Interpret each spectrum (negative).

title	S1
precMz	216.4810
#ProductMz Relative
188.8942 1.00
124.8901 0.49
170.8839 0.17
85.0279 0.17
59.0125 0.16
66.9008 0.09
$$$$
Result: No confident match or formula. RT 2.9 min. Collision energy 30.

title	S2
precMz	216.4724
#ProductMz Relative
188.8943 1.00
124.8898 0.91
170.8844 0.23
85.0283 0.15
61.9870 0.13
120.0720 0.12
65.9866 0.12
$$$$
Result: Unknown. RT 3.0 min. Collision energy 30.

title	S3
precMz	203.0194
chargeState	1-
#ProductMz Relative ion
115.0025 1.00 C4H3O4- (C3H4O3 lost)
157.0134 0.71 C6H5O5- (CH2O2 lost)
85.0283 0.71 C4H5O2- (C3H2O5 lost)
175.0241 0.56 C6H7O6- (CO lost)
87.0076 0.36 C3H3O3- (C4H4O4 lost)
71.0126 0.22 C3H3O2- (C4H4O5 lost)
203.0186 0.22 C7H7O7- precursor
129.0182 0.15 C5H5O4- (C2H2O3 lost)
59.0126 0.14 C2H3O2- (C5H4O5 lost)
99.9248 0.06
57.0333 0.05 C3H5O- (C4H2O6 lost)
109.0813 0.03
135.9659 0.03
$$$$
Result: Ion formula C7H7O7-; adduct and structure open. RT 3.2 min. Collision energy 30.

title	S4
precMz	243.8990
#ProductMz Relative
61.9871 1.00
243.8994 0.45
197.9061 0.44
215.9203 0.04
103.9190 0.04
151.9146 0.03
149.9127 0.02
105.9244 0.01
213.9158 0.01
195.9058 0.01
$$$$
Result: Not annotated. RT 3.2 min. Collision energy 30.

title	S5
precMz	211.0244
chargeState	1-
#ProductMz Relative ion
167.0342 1.00 C8H7O4- (CO2 lost)
123.0441 0.54 C7H7O2- (C2O4 lost)
211.0245 0.18 C9H7O6- precursor
109.0282 0.06 C6H5O2- (C3H2O4 lost)
122.0364 0.06
108.0206 0.05
137.0235 0.04 C7H5O3- (C2H2O3 lost)
99.0439 0.02
61.9871 0.02
$$$$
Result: Ion C9H7O6-, likely [M-H]- of C9H8O6; structure open. Class: Benzene and substituted derivatives. RT 3.3 min. Collision energy 30.
Possible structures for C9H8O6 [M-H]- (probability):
  4-(carboxymethyl)-2,5-dihydroxybenzoic acid, O=C(O)Cc1cc(O)c(C(=O)O)cc1O, p=35%
  O=C(O)C(C(=O)O)c1ccc(O)c(O)c1 (in silico), p=6%
  2-(carboxymethyl)-4,5-dihydroxybenzoic acid, O=C(O)Cc1cc(O)c(O)cc1C(=O)O, p=5%
  something else, p=54%

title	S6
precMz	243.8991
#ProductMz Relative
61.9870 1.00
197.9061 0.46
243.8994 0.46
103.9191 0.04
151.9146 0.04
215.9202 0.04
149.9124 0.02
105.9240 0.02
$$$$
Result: No annotation. RT 3.4 min. Collision energy 30.

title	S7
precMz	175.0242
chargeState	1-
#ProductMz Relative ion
115.0026 1.00 C4H3O4- (C2H4O2 lost)
175.0241 0.42 C6H7O6- precursor
87.0075 0.36 C3H3O3- (C3H4O3 lost)
71.0126 0.30 C3H3O2- (C3H4O4 lost)
59.0126 0.18 C2H3O2- (C4H4O4 lost)
73.0284 0.03 C3H5O2- (C3H2O4 lost)
115.0391 0.03
85.0285 0.03 C4H5O2- (C2H2O4 lost)
100.9252 0.01
72.9920 0.01 C2HO3- (C4H6O3 lost)
99.9249 0.01
113.0232 0.01 C5H5O3- (CH2O3 lost)
$$$$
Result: Neutral formula C6H8O6 ([M-H]-); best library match Ascorbic acid, SMILES O=C1OC(C(O)CO)C(O)=C1O. The isomer OCC(O)c1oc(O)c(O)c1O fits about as well. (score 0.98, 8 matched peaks). RT 3.4 min. Collision energy 30.

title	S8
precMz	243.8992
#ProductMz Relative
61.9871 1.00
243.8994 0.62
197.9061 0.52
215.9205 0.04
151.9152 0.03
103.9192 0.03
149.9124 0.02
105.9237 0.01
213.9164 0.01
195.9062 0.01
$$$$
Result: Unassigned. RT 3.5 min. Collision energy 30.

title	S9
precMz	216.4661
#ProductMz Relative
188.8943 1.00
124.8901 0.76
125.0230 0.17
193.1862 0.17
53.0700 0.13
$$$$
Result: No annotation. RT 3.5 min. Collision energy 30.

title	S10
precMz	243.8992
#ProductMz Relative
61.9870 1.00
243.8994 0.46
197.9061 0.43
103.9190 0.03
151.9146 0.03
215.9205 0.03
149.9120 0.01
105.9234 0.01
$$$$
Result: No confident match or formula. RT 3.6 min. Collision energy 30.

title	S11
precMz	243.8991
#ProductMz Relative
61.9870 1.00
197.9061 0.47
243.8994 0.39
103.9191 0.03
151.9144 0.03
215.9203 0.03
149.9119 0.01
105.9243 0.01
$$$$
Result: Unknown. RT 3.6 min. Collision energy 30.

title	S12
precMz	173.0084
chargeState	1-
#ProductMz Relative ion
71.0126 1.00 C3H3O2- (C3H2O4 lost)
142.9977 0.67 C5H3O5- (CH2O lost)
99.0076 0.45 C4H3O3- (C2H2O3 lost)
173.0084 0.33 C6H5O6- precursor
124.9868 0.15
112.9869 0.13 C4HO4- from *C1OC(=O)C(=O)C1=O
83.0127 0.08 C4H3O2- (C2H2O4 lost)
99.9246 0.06
55.0176 0.05 C3H3O- (C3H2O5 lost)
85.0282 0.04 C4H5O2- (C2O4 lost)
59.0127 0.04 C2H3O2- acetate or sugar cross-ring ion
57.0334 0.04 C3H5O- (C3O5 lost)
73.0282 0.04 C3H5O2- (C3O4 lost)
129.0181 0.03 C5H5O4- (CO2 lost)
117.0184 0.03
116.9272 0.02
115.0025 0.02 C4H3O4- (C2H2O2 lost)
$$$$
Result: Dehydroascorbic acid, C6H6O6, [M-H]-, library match (level 2). SMILES O=C1C(=O)C(=O)OC1C(O)CO. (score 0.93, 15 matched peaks). RT 3.7 min. Collision energy 30.

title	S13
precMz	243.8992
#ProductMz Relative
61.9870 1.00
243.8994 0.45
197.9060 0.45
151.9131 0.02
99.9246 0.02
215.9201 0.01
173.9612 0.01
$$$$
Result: Unassigned. RT 3.7 min. Collision energy 30.

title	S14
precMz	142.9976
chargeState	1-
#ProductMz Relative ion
142.9976 1.00 C5H3O5- precursor
124.9869 0.64
71.0125 0.24 C3H3O2- (C2O3 lost)
112.9866 0.18 C4HO4- (CH2O lost)
96.9921 0.08 C4HO3- (CH2O2 lost)
53.0021 0.07 C3HO- (C2H2O4 lost)
140.9820 0.07
105.0831 0.04
$$$$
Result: Ion formula C5H3O5-; adduct and structure open. RT 3.7 min. Collision energy 30.

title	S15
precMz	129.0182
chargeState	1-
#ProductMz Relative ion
67.0178 1.00 C4H3O- (CH2O3 lost)
57.0333 0.78 C3H5O- (C2O3 lost)
129.0181 0.77 C5H5O4- precursor
85.0284 0.37 C4H5O2- (CO2 lost)
$$$$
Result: Ion formula C5H5O4-; adduct and structure open. RT 3.7 min. Collision energy 30.

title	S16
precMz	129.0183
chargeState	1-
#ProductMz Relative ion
67.0178 1.00 C4H3O- (CH2O3 lost)
57.0334 0.70 C3H5O- (C2O3 lost)
129.0191 0.57 C5H5O4- precursor
85.0282 0.32 C4H5O2- (CO2 lost)
61.0898 0.14
$$$$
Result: Ion formula C5H5O4-; adduct and structure open. RT 3.8 min. Collision energy 30.

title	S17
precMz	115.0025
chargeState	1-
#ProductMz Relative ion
71.0127 1.00 C3H3O2- (CO2 lost)
97.9318 0.20
$$$$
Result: Ion C4H3O4-, likely [M-H]- of C4H4O4; structure open. RT 3.8 min. Collision energy 30.
Possible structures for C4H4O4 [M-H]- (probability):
  Fumaric acid, O=C(O)C=CC(=O)O, p=33%
  something else, p=67%

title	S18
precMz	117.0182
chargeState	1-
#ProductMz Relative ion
73.0282 1.00 C3H5O2- (CO2 lost)
117.0183 0.23 C4H5O4- precursor
99.9247 0.17
99.0075 0.09 C4H3O3- (H2O lost)
$$$$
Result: Ion formula C4H5O4-; adduct and structure open. RT 3.8 min. Collision energy 30.

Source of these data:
Source: Arabidopsis thaliana
Mass spectrometer: Thermo Q Exactive HF hybrid Orbitrap
Preparation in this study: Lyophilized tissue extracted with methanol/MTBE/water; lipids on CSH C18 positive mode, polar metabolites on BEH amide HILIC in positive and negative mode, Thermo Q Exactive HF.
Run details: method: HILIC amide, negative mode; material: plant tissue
Dataset: Arabidopsis Nit1 knockout metabolomics
Accession: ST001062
